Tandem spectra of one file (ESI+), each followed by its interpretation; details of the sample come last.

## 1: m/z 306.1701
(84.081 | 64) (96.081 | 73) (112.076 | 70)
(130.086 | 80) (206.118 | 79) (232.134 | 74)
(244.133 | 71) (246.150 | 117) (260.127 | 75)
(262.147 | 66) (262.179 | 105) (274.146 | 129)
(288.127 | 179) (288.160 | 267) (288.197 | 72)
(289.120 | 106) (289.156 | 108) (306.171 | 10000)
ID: Ion formula C17H24NO4+; adduct and structure open. (p = 0.99). Elutes at 0.7 min.
Peak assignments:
306.171 = C17H24NO4+ (precursor)
288.160 = C17H22NO3+ loss of H2O
262.179 = C16H24NO2+ loss of CO2
244.133 = C15H18NO2+ loss of C2H6O2
206.118 = C12H16NO2+
130.086 = C6H12NO2+
112.076 = C6H10NO+
96.081 = C6H10N+
84.081 = C5H10N+

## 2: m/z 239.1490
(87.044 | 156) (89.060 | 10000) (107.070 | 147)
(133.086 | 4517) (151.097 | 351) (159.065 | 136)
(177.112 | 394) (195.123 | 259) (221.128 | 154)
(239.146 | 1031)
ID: Ion formula C10H23O6+; adduct and structure open. Class: Organooxygen compounds. (p = 1.00). Elutes at 0.7 min.
Peak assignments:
239.146 = C10H23O6+ (precursor)
133.086 = C6H13O3+
89.060 = C4H9O2+

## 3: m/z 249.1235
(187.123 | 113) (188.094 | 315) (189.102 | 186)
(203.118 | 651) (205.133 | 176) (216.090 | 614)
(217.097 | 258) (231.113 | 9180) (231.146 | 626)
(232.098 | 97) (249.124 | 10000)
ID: Ion formula C13H17N2O3+; adduct and structure open. (p = 1.00). Elutes at 0.7 min.
Peak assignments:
249.124 = C13H17N2O3+ (precursor)
231.113 = C13H15N2O2+ loss of H2O
203.118 = C12H15N2O+ loss of CH2O2

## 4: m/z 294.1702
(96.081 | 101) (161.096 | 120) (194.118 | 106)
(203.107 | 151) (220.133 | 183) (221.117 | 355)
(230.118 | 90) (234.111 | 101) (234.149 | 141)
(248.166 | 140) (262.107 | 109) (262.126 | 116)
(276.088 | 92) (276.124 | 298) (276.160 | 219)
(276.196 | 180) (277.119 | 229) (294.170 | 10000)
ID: Ion formula C16H24NO4+; adduct and structure open. (p = 0.99). Elutes at 0.7 min.
Peak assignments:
294.170 = C16H24NO4+ (precursor)
276.160 = C16H22NO3+ loss of H2O
234.149 = C14H20NO2+ loss of C2H4O2
230.118 = C14H16NO2+ loss of C2H8O2
221.117 = C13H17O3+ loss of C3H7NO
220.133 = C13H18NO2+ loss of C3H6O2
203.107 = C13H15O2+ loss of C3H9NO2
194.118 = C11H16NO2+
161.096 = C11H13O+
96.081 = C6H10N+

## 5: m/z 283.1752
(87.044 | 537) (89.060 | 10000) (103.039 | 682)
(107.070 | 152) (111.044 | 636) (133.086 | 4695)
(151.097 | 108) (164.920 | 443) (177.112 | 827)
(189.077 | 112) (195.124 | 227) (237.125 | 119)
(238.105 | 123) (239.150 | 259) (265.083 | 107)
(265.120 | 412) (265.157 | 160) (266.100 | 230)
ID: Neutral formula C12H26O7 ([M+H]+); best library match Hexaethylene glycol, SMILES OCCOCCOCCOCCOCCOCCO. Compound class: Organic oxygen compounds / Organooxygen compounds. Elutes at 0.7 min.
Peak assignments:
239.150 = C10H23O6+ loss of C2H4O
177.112 = C8H17O4+
151.097 = C6H15O4+
133.086 = C6H13O3+
89.060 = C4H9O2+
87.044 = C4H7O2+

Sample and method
Source given for the study: Ocean Environmental Samples
Mass spectrometer: Q Exactive
Method: Q Exactive LC-MS
Data set: 220420 PlumesBlooms EnvMetabOrbi
